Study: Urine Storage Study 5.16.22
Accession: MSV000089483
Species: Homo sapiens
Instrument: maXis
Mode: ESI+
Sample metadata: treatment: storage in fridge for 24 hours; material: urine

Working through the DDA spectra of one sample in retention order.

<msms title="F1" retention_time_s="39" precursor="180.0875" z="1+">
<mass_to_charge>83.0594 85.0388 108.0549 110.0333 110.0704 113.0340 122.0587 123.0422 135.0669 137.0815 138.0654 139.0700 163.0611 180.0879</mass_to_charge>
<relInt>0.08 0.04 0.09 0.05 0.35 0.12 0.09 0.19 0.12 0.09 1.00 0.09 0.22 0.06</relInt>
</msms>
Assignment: C7H10N5O+; most likely C7H9N5O as [M+H]+. No structure assigned. Likely class: Imidazopyrimidines.
Assigned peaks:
  83.0594: C4H7N2+
  85.0388: C3H5N2O+
  108.0549: C5H6N3+
  110.0704: C5H8N3+
  123.0422: C5H5N3O+•
  137.0815: C6H9N4+
  138.0654: C6H8N3O+
  163.0611: C7H7N4O+
  180.0879: C7H10N5O+ precursor
Structure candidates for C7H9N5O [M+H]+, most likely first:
  3,5-methylguanine, Cn1cnc2c(=O)nc(N)n(C)c21, p=9%
  2-amino-7,9-dimethyl-6-oxo-1H-purin-9-ium-1-ide, Cn1c[n+](C)c2nc(N)[n-]c(=O)c21, p=7%
  none of these, p=84%

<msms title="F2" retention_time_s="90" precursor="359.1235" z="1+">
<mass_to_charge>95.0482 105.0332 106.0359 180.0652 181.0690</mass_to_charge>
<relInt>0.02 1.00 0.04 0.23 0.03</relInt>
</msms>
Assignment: Ion formula C18H19N2O6+; adduct and structure open. Likely class: Benzene and substituted derivatives.
Assigned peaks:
  105.0332: C7H5O+
  180.0652: C9H10NO3+
Structure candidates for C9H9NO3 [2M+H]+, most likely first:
  Hippuric acid, O=C(O)CNC(=O)c1ccccc1, p=30%
  none of these, p=70%

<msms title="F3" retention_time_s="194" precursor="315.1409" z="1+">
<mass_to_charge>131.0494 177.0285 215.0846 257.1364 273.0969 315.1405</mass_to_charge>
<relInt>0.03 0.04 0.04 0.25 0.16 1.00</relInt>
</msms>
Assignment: C13H24NaO7+; most likely C13H24O7 as [M+Na]+. No structure assigned. Likely class: Carboxylic acids and derivatives. Another ion of the same compound would help confirm this.
Assigned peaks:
  131.0494: C9H7O+
  315.1405: C13H24NaO7+ precursor

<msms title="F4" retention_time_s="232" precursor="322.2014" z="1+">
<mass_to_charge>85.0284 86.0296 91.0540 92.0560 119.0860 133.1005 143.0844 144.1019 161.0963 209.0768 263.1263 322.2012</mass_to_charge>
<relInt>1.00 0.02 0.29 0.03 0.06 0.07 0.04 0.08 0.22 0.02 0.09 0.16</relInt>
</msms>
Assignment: Ion formula C18H28NO4+; adduct and structure open. Likely class: Fatty Acyls.
Assigned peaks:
  85.0284: C4H5O2+
  91.0540: C7H7+
  133.1005: C10H13+
  143.0844: C11H11+
  144.1019: C7H14NO2+
  161.0963: C11H13O+
  263.1263: C15H19O4+
  322.2012: C18H28NO4+ precursor

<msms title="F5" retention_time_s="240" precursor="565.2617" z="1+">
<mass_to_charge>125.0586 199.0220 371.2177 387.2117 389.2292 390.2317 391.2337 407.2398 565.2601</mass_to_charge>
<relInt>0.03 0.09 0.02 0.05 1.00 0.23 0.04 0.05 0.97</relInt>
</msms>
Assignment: C27H42NaO11+; most likely C27H42O11 as [M+Na]+. No structure assigned. Likely class: Steroids and steroid derivatives.
Assigned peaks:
  199.0220: C8H7O6+
  387.2117: C21H32NaO5+
  565.2601: C27H42NaO11+ precursor
Structure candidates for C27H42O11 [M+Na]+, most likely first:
  Cortolone-3-glucuronide, CC12CC(OC3OC(C(=O)O)C(O)C(O)C3O)CCC1CCC1C2C(=O)CC2(C)C1CCC2(O)C(O)CO, p=21%
  CC12CCC(O)CC1CCC1C2C(O)CC2(C)C1CCC2(O)C(=O)COC1OC(C(=O)O)C(O)C(O)C1O, p=11%
  CC12CCC(OC3OC(C(=O)O)C(O)C(O)C3O)CC1CCC1C2C(O)CC2(C)C1CCC2(O)C(=O)CO, p=8%
  CC12CC(=O)C(OC3OC(C(=O)O)C(O)C(O)C3O)CC1CCC1C2C(O)CC2(C)C1CCC2(O)CCO, p=5%
  none of these, p=55%

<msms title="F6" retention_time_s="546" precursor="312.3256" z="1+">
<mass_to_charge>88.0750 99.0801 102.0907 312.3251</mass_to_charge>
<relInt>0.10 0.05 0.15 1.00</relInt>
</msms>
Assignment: C20H42NO+; most likely C20H41NO as [M+H]+. No structure assigned.
Assigned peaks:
  88.0750: C4H10NO+
  99.0801: C6H11O+
  102.0907: C5H12NO+
  312.3251: C20H42NO+ precursor
Structure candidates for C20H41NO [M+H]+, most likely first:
  4-hexadecylmorpholine, CCCCCCCCCCCCCCCCN1CCOCC1, p=40%
  2-hexadecyloxazinane, CCCCCCCCCCCCCCCCN1CCCCO1, p=9%
  Icosanamide, CCCCCCCCCCCCCCCCCCCC(N)=O, p=6%
  none of these, p=45%
